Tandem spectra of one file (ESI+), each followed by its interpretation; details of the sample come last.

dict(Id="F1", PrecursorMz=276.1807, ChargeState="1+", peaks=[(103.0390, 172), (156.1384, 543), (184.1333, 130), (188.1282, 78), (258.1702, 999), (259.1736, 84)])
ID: C13H26NO5+; most likely C13H25NO5 as [M+H]+. No structure assigned. Elutes at 3.2 min.
Annotated peaks: 103.0390 C4H7O3+; 156.1384 C9H18NO+; 184.1333 C10H18NO2+ (C3H8O3 lost); 188.1282 C9H18NO3+ (C4H8O2 lost); 258.1702 C13H24NO4+ (H2O lost)

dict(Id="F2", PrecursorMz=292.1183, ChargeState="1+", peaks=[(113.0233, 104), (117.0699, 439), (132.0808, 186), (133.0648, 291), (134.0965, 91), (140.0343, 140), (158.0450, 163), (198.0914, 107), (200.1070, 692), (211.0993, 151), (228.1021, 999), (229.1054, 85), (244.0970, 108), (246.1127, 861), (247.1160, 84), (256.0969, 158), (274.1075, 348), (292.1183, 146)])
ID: C15H18NO5+; most likely C15H17NO5 as [M+H]+. No structure assigned. Elutes at 3.4 min.
Annotated peaks: 113.0233 C5H5O3+; 117.0699 C9H9+; 132.0808 C9H10N+; 133.0648 C9H9O+; 134.0965 C9H12N+; 140.0343 C6H6NO3+; 158.0450 C6H8NO4+; 198.0914 C13H12NO+ (C2H6O4 lost); 200.1070 C13H14NO+ (C2H4O4 lost); 211.0993 C14H13NO+•; 228.1021 C14H14NO2+ (CH2O2 + H2O lost); 244.0970 C14H14NO3+ (CH4O2 lost); 246.1127 C14H16NO3+ (CH2O2 lost); 256.0969 C15H14NO3+ (2 H2O lost); 274.1075 C15H16NO4+ (H2O lost); 292.1183 C15H18NO5+ (precursor)

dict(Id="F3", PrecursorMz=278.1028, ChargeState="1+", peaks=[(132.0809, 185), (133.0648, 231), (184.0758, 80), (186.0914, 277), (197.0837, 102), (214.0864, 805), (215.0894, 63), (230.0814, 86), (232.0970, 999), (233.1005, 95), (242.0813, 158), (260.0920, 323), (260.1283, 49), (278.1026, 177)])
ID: C14H16NO5+; most likely C14H15NO5 as [M+H]+. No structure assigned. Elutes at 3.0 min.
Annotated peaks: 132.0809 C9H10N+; 133.0648 C9H9O+; 184.0758 C12H10NO+ (C2H6O4 lost); 186.0914 C12H12NO+ (C2H4O4 lost); 197.0837 C13H11NO+•; 214.0864 C13H12NO2+ (CH2O2 + H2O lost); 230.0814 C13H12NO3+ (CH4O2 lost); 232.0970 C13H14NO3+ (CH2O2 lost); 242.0813 C14H12NO3+ (2 H2O lost); 260.0920 C14H14NO4+ (H2O lost); 278.1026 C14H16NO5+ (precursor)

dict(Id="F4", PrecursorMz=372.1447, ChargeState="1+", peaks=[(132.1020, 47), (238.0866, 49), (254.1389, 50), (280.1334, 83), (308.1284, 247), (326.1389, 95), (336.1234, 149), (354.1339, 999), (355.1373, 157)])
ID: C20H22NO6+; most likely C20H21NO6 as [M+H]+. No structure assigned. Elutes at 3.4 min.
Annotated peaks: 132.1020 C6H14NO2+; 238.0866 C15H12NO2+; 280.1334 C18H18NO2+ (C2H4O4 lost); 308.1284 C19H18NO3+ (CH2O2 + H2O lost); 326.1389 C19H20NO4+ (CH2O2 lost); 336.1234 C20H18NO4+ (2 H2O lost); 354.1339 C20H20NO5+ (H2O lost)

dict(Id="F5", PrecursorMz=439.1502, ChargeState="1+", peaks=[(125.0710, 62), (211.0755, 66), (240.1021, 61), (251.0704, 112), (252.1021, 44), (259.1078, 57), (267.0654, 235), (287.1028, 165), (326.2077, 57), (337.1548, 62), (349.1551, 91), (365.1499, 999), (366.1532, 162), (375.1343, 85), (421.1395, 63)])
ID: C23H23N2O7+; most likely C23H22N2O7 as [M+H]+. No structure assigned. Elutes at 3.0 min.
Annotated peaks: 125.0710 C6H9N2O+; 211.0755 C14H11O2+; 240.1021 C15H14NO2+; 251.0704 C16H11O3+; 252.1021 C16H14NO2+; 259.1078 C14H15N2O3+; 267.0654 C16H11O4+; 287.1028 C15H15N2O4+; 337.1548 C20H21N2O3+; 349.1551 C21H21N2O3+ (C2H2O4 lost); 365.1499 C21H21N2O4+ (C2H2O3 lost); 375.1343 C22H19N2O4+ (CH2O2 + H2O lost); 421.1395 C23H21N2O6+ (H2O lost)

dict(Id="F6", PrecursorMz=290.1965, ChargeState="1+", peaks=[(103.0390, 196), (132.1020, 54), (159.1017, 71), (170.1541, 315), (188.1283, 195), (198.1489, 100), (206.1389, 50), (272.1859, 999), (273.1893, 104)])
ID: C14H28NO5+; most likely C14H27NO5 as [M+H]+. No structure assigned. Likely class: Carboxylic acids and derivatives. Elutes at 3.7 min.
Annotated peaks: 103.0390 C4H7O3+; 132.1020 C6H14NO2+; 159.1017 C8H15O3+; 170.1541 C10H20NO+; 188.1283 C9H18NO3+; 198.1489 C11H20NO2+ (C3H8O3 lost); 206.1389 C9H20NO4+ (C5H8O lost); 272.1859 C14H26NO4+ (H2O lost)

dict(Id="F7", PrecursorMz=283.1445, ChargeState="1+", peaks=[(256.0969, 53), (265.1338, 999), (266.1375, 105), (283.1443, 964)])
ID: C17H19N2O2+; most likely C17H18N2O2 as [M+H]+. No structure assigned. Elutes at 3.2 min.
Annotated peaks: 265.1338 C17H17N2O+ (H2O lost); 283.1443 C17H19N2O2+ (precursor)
Possible structures for C17H18N2O2 [M+H]+ (probability): Cc1ccc2c(=O)[nH]c(-c3ccc(C(C)(C)O)cc3)cn12: 0.09; O=C(O)CCCCCc1nccc2c1[nH]c1ccccc12 (in silico): 0.04; something else: 0.87

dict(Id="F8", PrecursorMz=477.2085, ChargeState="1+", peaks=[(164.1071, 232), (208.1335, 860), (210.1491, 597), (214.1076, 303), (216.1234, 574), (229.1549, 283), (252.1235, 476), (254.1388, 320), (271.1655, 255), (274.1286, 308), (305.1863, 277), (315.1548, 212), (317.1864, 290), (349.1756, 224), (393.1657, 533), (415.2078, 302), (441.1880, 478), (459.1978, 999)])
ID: Best ion formula, uncertain: C20H33N2O11+. Elutes at 1.9 min.
Annotated peaks: 164.1071 C10H14NO+; 208.1335 C12H18NO2+; 210.1491 C12H20NO2+; 214.1076 C10H16NO4+; 216.1234 C10H18NO4+; 229.1549 C11H21N2O3+; 252.1235 C13H18NO4+; 254.1388 C13H20NO4+; 271.1655 C13H23N2O4+; 274.1286 C12H20NO6+; 305.1863 C17H25N2O3+; 315.1548 C14H23N2O6+; 317.1864 C18H25N2O3+; 349.1756 C18H25N2O5+; 393.1657 C19H25N2O7+ (CH8O4 lost); 415.2078 C19H31N2O8+ (CH2O3 lost); 441.1880 C20H29N2O9+ (2 H2O lost); 459.1978 C20H31N2O10+ (H2O lost)

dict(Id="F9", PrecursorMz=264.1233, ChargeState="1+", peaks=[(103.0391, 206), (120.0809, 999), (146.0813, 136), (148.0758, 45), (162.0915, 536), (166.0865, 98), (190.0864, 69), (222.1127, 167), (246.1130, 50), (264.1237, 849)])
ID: Composition C14H18NO4+; not identified further. Likely class: Carboxylic acids and derivatives. Elutes at 2.5 min.
Annotated peaks: 103.0391 C4H7O3+; 120.0809 C8H10N+; 146.0813 C6H12NO3+; 148.0758 C9H10NO+; 162.0915 C10H12NO+; 166.0865 C9H12NO2+ (C5H6O2 lost); 190.0864 C11H12NO2+ (C3H6O2 lost); 222.1127 C12H16NO3+ (C2H2O lost); 246.1130 C14H16NO3+ (H2O lost); 264.1237 C14H18NO4+ (precursor)

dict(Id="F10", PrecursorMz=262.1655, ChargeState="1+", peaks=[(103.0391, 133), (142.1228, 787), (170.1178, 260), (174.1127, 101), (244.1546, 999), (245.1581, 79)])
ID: C12H24NO5+; most likely C12H23NO5 as [M+H]+. No structure assigned. Likely class: Carboxylic acids and derivatives. Elutes at 2.5 min.
Annotated peaks: 103.0391 C4H7O3+; 142.1228 C8H16NO+; 170.1178 C9H16NO2+ (C3H8O3 lost); 174.1127 C8H16NO3+ (C4H8O2 lost); 244.1546 C12H22NO4+ (H2O lost)
Possible structures for C12H23NO5 [M+H]+ (probability): CCCC(=O)NC(C(=O)OCC(O)CO)C(C)C (in silico): 0.20; something else: 0.80

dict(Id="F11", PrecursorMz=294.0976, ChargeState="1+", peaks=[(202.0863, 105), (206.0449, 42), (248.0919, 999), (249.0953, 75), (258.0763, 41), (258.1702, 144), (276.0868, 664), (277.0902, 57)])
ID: C14H16NO6+; most likely C14H15NO6 as [M+H]+. No structure assigned. Elutes at 3.1 min.
Annotated peaks: 202.0863 C12H12NO2+ (C2H4O4 lost); 206.0449 C10H8NO4+ (C4H8O2 lost); 248.0919 C13H14NO4+ (CH2O2 lost); 258.0763 C14H12NO4+ (2 H2O lost); 276.0868 C14H14NO5+ (H2O lost)

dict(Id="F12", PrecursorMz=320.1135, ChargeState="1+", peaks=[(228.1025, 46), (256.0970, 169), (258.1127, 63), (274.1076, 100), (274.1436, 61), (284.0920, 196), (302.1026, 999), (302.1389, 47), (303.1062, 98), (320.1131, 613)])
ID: C16H18NO6+; most likely C16H17NO6 as [M+H]+. No structure assigned. Elutes at 3.6 min.
Annotated peaks: 228.1025 C14H14NO2+ (C2H4O4 lost); 256.0970 C15H14NO3+ (CH2O2 + H2O lost); 258.1127 C15H16NO3+ (CH2O3 lost); 274.1076 C15H16NO4+ (CH2O2 lost); 284.0920 C16H14NO4+ (2 H2O lost); 302.1026 C16H16NO5+ (H2O lost); 320.1131 C16H18NO6+ (precursor)

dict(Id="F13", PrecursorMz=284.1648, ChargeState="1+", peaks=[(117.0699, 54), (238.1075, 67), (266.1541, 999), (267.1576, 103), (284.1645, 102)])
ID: C18H22NO2+; most likely C18H21NO2 as [M+H]+. No structure assigned. Elutes at 3.5 min.
Annotated peaks: 117.0699 C9H9+; 266.1541 C18H20NO+ (H2O lost); 284.1645 C18H22NO2+ (precursor)
Possible structures for C18H21NO2 [M+H]+ (probability): CC(NC=CCc1ccccc1)C(O)c1ccc(O)cc1 (in silico): 0.08; CC(NC(C)C(O)c1ccccc1)C(=O)c1ccccc1 (in silico): 0.03; something else: 0.89

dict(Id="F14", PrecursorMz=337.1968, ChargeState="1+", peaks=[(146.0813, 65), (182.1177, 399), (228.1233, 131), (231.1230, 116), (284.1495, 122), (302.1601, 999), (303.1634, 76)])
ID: C14H29N2O7+; most likely C14H25NO7 as [M+NH4]+. No structure assigned. Likely class: Carboxylic acids and derivatives. Elutes at 2.6 min.
Annotated peaks: 146.0813 C6H12NO3+; 182.1177 C10H16NO2+; 228.1233 C11H18NO4+; 231.1230 C11H19O5+; 284.1495 C14H22NO5+ (2 H2O + NH3 lost); 302.1601 C14H24NO6+ (H2O + NH3 lost)

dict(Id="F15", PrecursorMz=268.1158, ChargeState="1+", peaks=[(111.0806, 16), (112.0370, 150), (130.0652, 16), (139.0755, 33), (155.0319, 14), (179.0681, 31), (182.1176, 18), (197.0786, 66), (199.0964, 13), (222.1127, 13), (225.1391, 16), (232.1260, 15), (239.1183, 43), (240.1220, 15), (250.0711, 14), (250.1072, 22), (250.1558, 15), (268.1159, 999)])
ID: C11H19NNaO5+; most likely C11H19NO5 as [M+Na]+. No structure assigned. Likely class: Carboxylic acids and derivatives. Elutes at 3.0 min.
Annotated peaks: 111.0806 C7H11O+; 112.0370 C3H7NNaO2+; 130.0652 C9H8N+; 139.0755 C8H11O2+; 155.0319 C5H8NaO4+; 179.0681 C8H12NaO3+ (C3H7NO2 lost); 182.1176 C10H16NO2+ (CH3NaO3 lost); 197.0786 C8H14NaO4+ (C3H5NO lost); 199.0964 C10H15O4+ (CH4NNaO lost); 268.1159 C11H19NNaO5+ (precursor)

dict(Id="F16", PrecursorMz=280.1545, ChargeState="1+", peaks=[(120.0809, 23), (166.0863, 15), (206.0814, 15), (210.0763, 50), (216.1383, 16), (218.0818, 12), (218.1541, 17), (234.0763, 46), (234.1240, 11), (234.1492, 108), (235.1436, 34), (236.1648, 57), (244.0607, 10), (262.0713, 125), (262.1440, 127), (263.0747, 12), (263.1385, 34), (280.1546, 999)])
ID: Composition C15H22NO4+; not identified further. Elutes at 2.1 min.
Annotated peaks: 120.0809 C8H10N+; 166.0863 C9H12NO2+; 206.0814 C11H12NO3+ (C4H10O lost); 210.0763 C10H12NO4+ (C5H10 lost); 216.1383 C14H18NO+ (CH2O2 + H2O lost); 218.0818 C12H12NO3+ (C3H10O lost); 218.1541 C14H20NO+ (CH2O3 lost); 234.1492 C14H20NO2+ (CH2O2 lost); 236.1648 C14H22NO2+ (CO2 lost); 262.1440 C15H20NO3+ (H2O lost); 280.1546 C15H22NO4+ (precursor)

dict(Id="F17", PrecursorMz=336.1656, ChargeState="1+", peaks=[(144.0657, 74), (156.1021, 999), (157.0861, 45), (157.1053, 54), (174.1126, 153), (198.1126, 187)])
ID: C14H26NO8+; most likely C14H25NO8 as [M+H]+. No structure assigned. Elutes at 1.9 min.
Annotated peaks: 144.0657 C6H10NO3+; 156.1021 C8H14NO2+; 157.0861 C8H13O3+; 174.1126 C8H16NO3+; 198.1126 C10H16NO3+
Possible structures for C14H25NO8 [M+H]+ (probability): O=C(O)CCCCCCC(=O)NC1OC(CO)C(O)C(O)C1O (in silico): 0.12; something else: 0.88

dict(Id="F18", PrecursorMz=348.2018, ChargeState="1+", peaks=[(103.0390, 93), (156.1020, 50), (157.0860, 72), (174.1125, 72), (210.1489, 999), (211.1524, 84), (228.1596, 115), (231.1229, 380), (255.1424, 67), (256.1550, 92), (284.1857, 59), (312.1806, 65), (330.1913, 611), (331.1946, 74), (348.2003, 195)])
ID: C16H30NO7+; most likely C16H29NO7 as [M+H]+. No structure assigned. Likely class: Carboxylic acids and derivatives. Elutes at 3.4 min.
Annotated peaks: 103.0390 C4H7O3+; 156.1020 C8H14NO2+; 157.0860 C8H13O3+; 174.1125 C8H16NO3+; 210.1489 C12H20NO2+; 228.1596 C12H22NO3+; 231.1229 C11H19O5+; 256.1550 C13H22NO4+ (C3H8O3 lost); 284.1857 C15H26NO4+ (CH2O2 + H2O lost); 312.1806 C16H26NO5+ (2 H2O lost); 330.1913 C16H28NO6+ (H2O lost); 348.2003 C16H30NO7+ (precursor)

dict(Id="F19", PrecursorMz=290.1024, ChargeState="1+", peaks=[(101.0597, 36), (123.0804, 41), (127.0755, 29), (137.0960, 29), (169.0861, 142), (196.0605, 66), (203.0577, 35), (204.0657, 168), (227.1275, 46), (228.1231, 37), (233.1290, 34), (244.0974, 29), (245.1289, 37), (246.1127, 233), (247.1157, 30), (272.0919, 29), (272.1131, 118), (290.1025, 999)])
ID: Best ion formula, uncertain: C15H16NO5+. Elutes at 3.4 min.
Annotated peaks: 101.0597 C5H9O2+; 123.0804 C8H11O+; 127.0755 C7H11O2+; 137.0960 C9H13O+; 169.0861 C9H13O3+; 196.0605 C9H10NO4+ (C6H6O lost); 203.0577 C11H9NO3+•; 204.0657 C11H10NO3+ (C4H6O2 lost); 244.0974 C14H14NO3+ (CH2O2 lost); 246.1127 C14H16NO3+ (CO2 lost); 272.0919 C15H14NO4+ (H2O lost); 290.1025 C15H16NO5+ (precursor)

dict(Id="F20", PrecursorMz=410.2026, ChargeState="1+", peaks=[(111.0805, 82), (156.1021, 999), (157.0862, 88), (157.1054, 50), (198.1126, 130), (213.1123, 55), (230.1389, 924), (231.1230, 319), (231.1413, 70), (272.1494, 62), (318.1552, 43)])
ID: The ion is best explained as C17H32NO10+. Elutes at 1.9 min.
Annotated peaks: 111.0805 C7H11O+; 156.1021 C8H14NO2+; 157.0862 C8H13O3+; 198.1126 C10H16NO3+; 213.1123 C11H17O4+; 230.1389 C11H20NO4+; 231.1230 C11H19O5+; 272.1494 C13H22NO5+; 318.1552 C14H24NO7+ (C3H8O3 lost)

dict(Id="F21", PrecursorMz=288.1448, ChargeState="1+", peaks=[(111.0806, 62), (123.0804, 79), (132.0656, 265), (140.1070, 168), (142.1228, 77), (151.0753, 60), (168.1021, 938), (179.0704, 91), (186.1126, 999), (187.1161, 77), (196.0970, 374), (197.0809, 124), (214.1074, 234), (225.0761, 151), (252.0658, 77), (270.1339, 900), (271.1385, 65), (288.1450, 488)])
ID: C13H22NO6+; most likely C13H21NO6 as [M+H]+. No structure assigned. Elutes at 2.5 min.
Annotated peaks: 111.0806 C7H11O+; 123.0804 C8H11O+; 132.0656 C5H10NO3+; 140.1070 C8H14NO+; 142.1228 C8H16NO+; 151.0753 C9H11O2+; 168.1021 C9H14NO2+; 179.0704 C10H11O3+; 186.1126 C9H16NO3+; 196.0970 C10H14NO3+ (C3H8O3 lost); 197.0809 C10H13O4+ (C3H9NO2 lost); 214.1074 C10H16NO4+ (C3H6O2 lost); 225.0761 C11H13O5+ (C2H9NO lost); 270.1339 C13H20NO5+ (H2O lost); 288.1450 C13H22NO6+ (precursor)

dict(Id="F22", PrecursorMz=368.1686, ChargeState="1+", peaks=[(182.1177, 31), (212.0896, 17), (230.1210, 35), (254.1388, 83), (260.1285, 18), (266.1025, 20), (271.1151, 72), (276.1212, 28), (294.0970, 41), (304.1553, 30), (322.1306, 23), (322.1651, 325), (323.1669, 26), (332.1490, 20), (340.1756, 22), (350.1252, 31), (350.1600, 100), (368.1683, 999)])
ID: Unknown. Elutes at 3.3 min.

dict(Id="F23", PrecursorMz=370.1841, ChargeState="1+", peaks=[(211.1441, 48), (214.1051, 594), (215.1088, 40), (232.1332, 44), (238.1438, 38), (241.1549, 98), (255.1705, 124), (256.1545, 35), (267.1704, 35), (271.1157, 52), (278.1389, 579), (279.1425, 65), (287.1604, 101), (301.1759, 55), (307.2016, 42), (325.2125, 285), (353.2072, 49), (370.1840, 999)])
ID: C16H29NNaO7+; most likely C16H29NO7 as [M+Na]+. No structure assigned. This ion alone may not settle the call. Elutes at 3.8 min.
Annotated peaks: 214.1051 C8H17NNaO4+; 232.1332 C14H18NO2+; 238.1438 C13H20NO3+; 256.1545 C13H22NO4+; 271.1157 C11H20NaO6+ (C5H9NO lost); 278.1389 C15H20NO4+ (CH9NaO3 lost); 370.1840 C16H29NNaO7+ (precursor)

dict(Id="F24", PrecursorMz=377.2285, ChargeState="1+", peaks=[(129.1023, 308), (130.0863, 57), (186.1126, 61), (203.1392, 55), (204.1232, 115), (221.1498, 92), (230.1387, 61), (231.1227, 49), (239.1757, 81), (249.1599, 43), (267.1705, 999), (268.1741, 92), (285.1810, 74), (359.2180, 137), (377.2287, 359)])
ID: C17H33N2O7+; most likely C17H32N2O7 as [M+H]+. No structure assigned. Elutes at 1.9 min.
Annotated peaks: 129.1023 C6H13N2O+; 130.0863 C6H12NO2+; 186.1126 C9H16NO3+; 203.1392 C9H19N2O3+; 204.1232 C9H18NO4+; 221.1498 C9H21N2O4+; 230.1387 C11H20NO4+; 231.1227 C11H19O5+; 239.1757 C13H23N2O2+; 249.1599 C14H21N2O2+; 267.1705 C14H23N2O3+; 285.1810 C14H25N2O4+ (C3H8O3 lost); 359.2180 C17H31N2O6+ (H2O lost); 377.2287 C17H33N2O7+ (precursor)

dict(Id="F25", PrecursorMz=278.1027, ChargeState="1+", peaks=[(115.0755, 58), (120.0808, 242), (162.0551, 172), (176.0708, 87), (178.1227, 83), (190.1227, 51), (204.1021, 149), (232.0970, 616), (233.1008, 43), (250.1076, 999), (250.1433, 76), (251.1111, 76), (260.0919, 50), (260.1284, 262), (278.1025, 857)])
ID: Composition C14H16NO5+; not identified further. Likely class: Carboxylic acids and derivatives. Elutes at 3.3 min.
Annotated peaks: 115.0755 C6H11O2+; 120.0808 C8H10N+; 162.0551 C9H8NO2+; 176.0708 C10H10NO2+; 178.1227 C11H16NO+ (C3O4 lost); 190.1227 C12H16NO+ (C2O4 lost); 204.1021 C12H14NO2+ (C2H2O3 lost); 232.0970 C13H14NO3+ (CH2O2 lost); 250.1076 C13H16NO4+ (CO lost); 260.0919 C14H14NO4+ (H2O lost); 278.1025 C14H16NO5+ (precursor)

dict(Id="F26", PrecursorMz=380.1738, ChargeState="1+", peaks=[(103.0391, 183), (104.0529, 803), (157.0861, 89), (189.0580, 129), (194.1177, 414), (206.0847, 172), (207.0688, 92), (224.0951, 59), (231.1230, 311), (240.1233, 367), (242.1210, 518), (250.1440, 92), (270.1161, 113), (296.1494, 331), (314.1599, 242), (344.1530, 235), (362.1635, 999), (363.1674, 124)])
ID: C16H30NO7S+; most likely C16H29NO7S as [M+H]+. No structure assigned. Likely class: Carboxylic acids and derivatives. Elutes at 3.5 min.
Annotated peaks: 103.0391 C4H7O3+; 104.0529 C4H10NS+; 157.0861 C8H13O3+; 189.0580 C8H13O3S+; 194.1177 C11H16NO2+; 206.0847 C8H16NO3S+; 207.0688 C8H15O4S+; 224.0951 C8H18NO4S+; 231.1230 C11H19O5+; 240.1233 C12H18NO4+; 242.1210 C12H20NO2S+; 250.1440 C14H20NO3+; 270.1161 C13H20NO3S+; 296.1494 C15H22NO5+ (CH8O2S lost); 314.1599 C15H24NO6+ (CH6OS lost); 344.1530 C16H26NO5S+ (2 H2O lost); 362.1635 C16H28NO6S+ (H2O lost)

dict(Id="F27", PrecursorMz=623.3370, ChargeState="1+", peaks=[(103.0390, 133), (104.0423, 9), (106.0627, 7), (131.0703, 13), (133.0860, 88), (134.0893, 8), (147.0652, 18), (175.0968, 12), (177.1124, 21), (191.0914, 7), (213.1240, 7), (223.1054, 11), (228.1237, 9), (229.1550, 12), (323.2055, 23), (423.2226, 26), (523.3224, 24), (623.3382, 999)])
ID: C27H48N6NaO9+; most likely C27H48N6O9 as [M+Na]+. No structure assigned. Likely class: Macrolactams. Elutes at 3.0 min.
Annotated peaks: 103.0390 C4H7O3+; 106.0627 C5H9NNa+; 131.0703 C6H11O3+; 133.0860 C6H13O3+; 175.0968 C8H15O4+; 177.1124 C8H17O4+; 213.1240 C10H17N2O3+; 223.1054 C9H16N2NaO3+; 229.1550 C11H21N2O3+; 623.3382 C27H48N6NaO9+ (precursor)
Possible structures for C27H48N6O9 [M+Na]+ (probability): deferrioxamine E, O=C1CCC(O)=NCCCCCN(O)C(=O)CCC(O)=NCCCCCN(O)C(=O)CCC(O)=NCCCCCN1O: 0.24; something else: 0.76

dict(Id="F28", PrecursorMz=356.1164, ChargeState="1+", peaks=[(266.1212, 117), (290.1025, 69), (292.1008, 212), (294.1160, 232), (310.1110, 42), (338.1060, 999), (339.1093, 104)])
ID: C16H22NO6S+; most likely C16H21NO6S as [M+H]+. No structure assigned. Likely class: Carboxylic acids and derivatives. Elutes at 3.2 min.
Annotated peaks: 266.1212 C14H20NO2S+ (C2H2O4 lost); 290.1025 C15H16NO5+ (CH6OS lost); 292.1008 C15H18NO3S+ (CH2O2 + H2O lost); 294.1160 C15H20NO3S+ (CH2O3 lost); 310.1110 C15H20NO4S+ (CH2O2 lost); 338.1060 C16H20NO5S+ (H2O lost)

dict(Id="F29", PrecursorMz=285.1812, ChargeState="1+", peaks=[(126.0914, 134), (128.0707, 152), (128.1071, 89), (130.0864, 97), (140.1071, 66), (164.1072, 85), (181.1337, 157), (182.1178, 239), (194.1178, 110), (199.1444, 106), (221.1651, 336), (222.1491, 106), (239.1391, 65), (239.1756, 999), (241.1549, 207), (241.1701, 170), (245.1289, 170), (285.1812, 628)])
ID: Composition C14H25N2O4+; not identified further. Elutes at 2.8 min.
Annotated peaks: 126.0914 C7H12NO+; 128.0707 C6H10NO2+; 128.1071 C7H14NO+; 130.0864 C6H12NO2+; 140.1071 C8H14NO+; 164.1072 C10H14NO+; 181.1337 C10H17N2O+; 182.1178 C10H16NO2+; 194.1178 C11H16NO2+ (C3H9NO2 lost); 199.1444 C10H19N2O2+ (C4H6O2 lost); 221.1651 C13H21N2O+ (CH2O2 + H2O lost); 222.1491 C13H20NO2+ (CH5NO2 lost); 239.1391 C12H19N2O3+ (C2H6O lost); 239.1756 C13H23N2O2+ (CH2O2 lost); 241.1549 C12H21N2O3+ (C2H4O lost); 285.1812 C14H25N2O4+ (precursor)

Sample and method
Organism or sample type: Actinobacteria bacterium OK006
Acquired on: Q Exactive
Sample: strain: Actinobacteria bacterium OK006; extract: methanol-water (1:1); material: culture supernatant; method: C18 reverse phase, positive mode, Q Exactive; medium: R2A
Title: Populus trees 153 microbial isolates
